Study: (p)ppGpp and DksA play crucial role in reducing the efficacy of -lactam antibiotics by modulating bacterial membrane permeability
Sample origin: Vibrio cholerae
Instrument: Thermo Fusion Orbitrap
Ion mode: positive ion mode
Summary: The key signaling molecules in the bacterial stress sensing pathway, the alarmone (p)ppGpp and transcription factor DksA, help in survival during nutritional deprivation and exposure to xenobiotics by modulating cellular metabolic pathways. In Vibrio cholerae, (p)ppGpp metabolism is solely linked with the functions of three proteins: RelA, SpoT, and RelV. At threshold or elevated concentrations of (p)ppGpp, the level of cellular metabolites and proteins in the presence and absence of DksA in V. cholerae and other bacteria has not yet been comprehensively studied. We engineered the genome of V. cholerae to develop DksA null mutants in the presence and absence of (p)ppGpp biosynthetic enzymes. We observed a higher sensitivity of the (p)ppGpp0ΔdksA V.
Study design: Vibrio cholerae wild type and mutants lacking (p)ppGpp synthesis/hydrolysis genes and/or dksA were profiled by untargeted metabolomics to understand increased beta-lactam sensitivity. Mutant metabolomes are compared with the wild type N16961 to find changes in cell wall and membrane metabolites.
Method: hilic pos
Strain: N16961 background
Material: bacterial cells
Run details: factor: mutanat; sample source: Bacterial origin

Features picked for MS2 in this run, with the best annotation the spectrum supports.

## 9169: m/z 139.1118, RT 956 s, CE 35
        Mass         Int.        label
      55.055          8.5 C4H7+ (loss of C5H8O)
      69.034        100.0 C4H5O+ (loss of C5H10)
      94.930         11.3
     139.112         95.1  precursor
Best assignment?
Composition C9H15O+; not identified further.

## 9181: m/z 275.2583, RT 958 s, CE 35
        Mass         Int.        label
      57.070         28.2      C4H9+
      59.050        100.0     C3H7O+
      69.070          5.3      C5H9+
      71.086         60.7     C5H11+
      85.102         48.3     C6H13+
     117.092          5.5   C6H13O2+
Identity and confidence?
Likely formula C16H34O3 ([M+H]+, ion C16H35O3+).
Candidates for C16H34O3 [M+H]+, with the chance of each: 1-(1-decoxypropan-2-yloxy)propan-2-ol, CCCCCCCCCCOCC(C)OCC(C)O (0.11); CC(C)CCCC(C)CCOCC(C)OCC(C)O (in silico) (0.08); none of these (0.81)

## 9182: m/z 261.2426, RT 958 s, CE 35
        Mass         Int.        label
      57.070         40.8      C4H9+
      59.050        100.0     C3H7O+
      71.086         27.4     C5H11+
      85.102         23.1     C6H13+
     103.076         34.7   C5H11O2+
     112.896         18.6
What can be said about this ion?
Likely formula C15H32O3 ([M+H]+, ion C15H33O3+). Likely class: Organooxygen compounds.
Candidates for C15H32O3 [M+H]+, with the chance of each: 1-[2-(2-methoxyethoxy)ethoxy]decane, CCCCCCCCCCOCCOCCOC (0.45); none of these (0.55)

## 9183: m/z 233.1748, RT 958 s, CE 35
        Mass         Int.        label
      57.034        100.0     C3H5O+
      59.049         44.7     C3H7O+
     115.076          8.3   C6H11O2+
     121.998          7.8
     146.133          6.7
     162.000          7.3
     182.798          8.3
Annotation?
Composition C12H25O4+; not identified further.
Candidates, with the chance of each: C=CCOCC(C)OCC(C)OCC(C)O as [M+H]+ (0.05); Tetrapropylene glycol, CC(O)COC(C)COC(C)COC(C)CO as [M+H-H2O]+ (0.05); none of these (0.90)

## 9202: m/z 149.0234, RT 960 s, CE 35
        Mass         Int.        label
      65.039        100.0 C5H5+ (loss of C3O3)
      93.034         26.7 C6H5O+ (loss of C2O2)
     110.013         28.6
     116.034         27.4
     129.925         24.6
     149.024         99.8  precursor
Identity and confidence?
Composition C8H5O3+; not identified further.

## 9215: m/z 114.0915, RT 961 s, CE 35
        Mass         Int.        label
      55.018          1.1 C3H3O+ (loss of C3H9N)
      55.054          1.4 C4H7+ (loss of C2H5NO)
      67.054          2.1 C5H7+ (loss of CH5NO)
      68.050          1.2 C4H6N+ (loss of C2H6O)
      69.070         12.2 C5H9+ (loss of CH3NO)
      70.065          0.8 C4H8N+ (loss of C2H4O)
      71.049          0.7 C4H7O+ (loss of C2H5N)
      72.081          1.4 C4H10N+ (loss of C2H2O)
      79.055         15.6 C6H7+ (loss of H2O + NH3)
      84.081          0.7 C5H10N+ (loss of CH2O)
      86.097          1.0 C5H12N+ (loss of CO)
      95.049          1.4
      96.081          7.5 C6H10N+ (loss of H2O)
      97.065          2.4 C6H9O+ (loss of NH3)
     114.092        100.0  precursor
Best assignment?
Composition C6H12NO+; not identified further.

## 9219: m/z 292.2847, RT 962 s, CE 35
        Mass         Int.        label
      57.070         41.0      C4H9+
      59.050        100.0     C3H7O+
      71.086         42.7     C5H11+
      85.102         38.3     C6H13+
     117.091         14.1   C6H13O2+
     135.102          7.4   C6H15O3+
What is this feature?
Likely formula C16H34O3 ([M+NH4]+, ion C16H38NO3+).

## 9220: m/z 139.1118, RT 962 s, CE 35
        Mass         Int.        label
      55.054          8.9 C4H7+ (loss of C5H8O)
      69.034        100.0 C4H5O+ (loss of C5H10)
      83.049         12.7 C5H7O+ (loss of C4H8)
      93.070         15.2 C7H9+ (loss of C2H6O)
      95.049          8.6 C6H7O+ (loss of C3H8)
      95.996          8.6
      97.065         11.6 C6H9O+ (loss of C3H6)
     121.040         12.0
     139.112         94.1  precursor
What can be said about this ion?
Composition C9H15O+; not identified further.

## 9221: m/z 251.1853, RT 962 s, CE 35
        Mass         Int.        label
      57.034         16.8     C3H5O+
      57.918          5.4
      59.049        100.0     C3H7O+
      62.948          6.0
      90.885          5.0
      94.930          6.3
     115.104          5.0
     117.091          6.5   C6H13O2+
     128.838          5.1
     176.876         19.6
Which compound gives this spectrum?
Composition C12H27O5+; not identified further. This ion alone may not settle the call.

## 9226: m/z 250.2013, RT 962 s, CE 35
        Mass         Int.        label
      55.058          5.0
      57.034        100.0     C3H5O+
      59.049         38.2     C3H7O+
      81.070          6.2      C6H9+
      94.930          8.4
      99.081          7.0    C6H11O+
     111.913          5.7
     115.076          6.3   C6H11O2+
     138.123          5.3
     157.123          9.4 C9H17O2+ (loss of C3H11NO2)
     176.876         16.5
     233.175          7.0 C12H25O4+ (loss of NH3)
Annotation?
Tentative composition C12H28NO4+.
Candidates for C12H24O4 [M+NH4]+, with the chance of each: C=CCOCC(C)OCC(C)OCC(C)O (0.31); 2-[2-(2-prop-2-enoxypropoxy)propoxy]propan-1-ol, C=CCOC(C)COC(C)COC(C)CO (0.05); none of these (0.64)

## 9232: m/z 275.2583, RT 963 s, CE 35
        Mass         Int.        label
      57.070         26.8      C4H9+
      59.049        100.0     C3H7O+
      69.070          4.4      C5H9+
      71.086         60.0     C5H11+
      85.102         45.3     C6H13+
     117.091          5.7   C6H13O2+
Which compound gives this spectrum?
Likely formula C16H34O3 ([M+H]+, ion C16H35O3+).
Candidates for C16H34O3 [M+H]+, with the chance of each: 1-(1-decoxypropan-2-yloxy)propan-2-ol, CCCCCCCCCCOCC(C)OCC(C)O (0.11); CC(C)CCCC(C)CCOCC(C)OCC(C)O (in silico) (0.08); none of these (0.81)

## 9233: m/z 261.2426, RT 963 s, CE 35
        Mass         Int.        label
      57.070         39.0      C4H9+
      59.049        100.0     C3H7O+
      71.086         27.6     C5H11+
      85.102         18.3     C6H13+
     103.076         33.0   C5H11O2+
     112.896         15.5
Which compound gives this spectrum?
Likely formula C15H32O3 ([M+H]+, ion C15H33O3+). Likely class: Organooxygen compounds.
Candidates for C15H32O3 [M+H]+, with the chance of each: 1-[2-(2-methoxyethoxy)ethoxy]decane, CCCCCCCCCCOCCOCCOC (0.45); none of these (0.55)
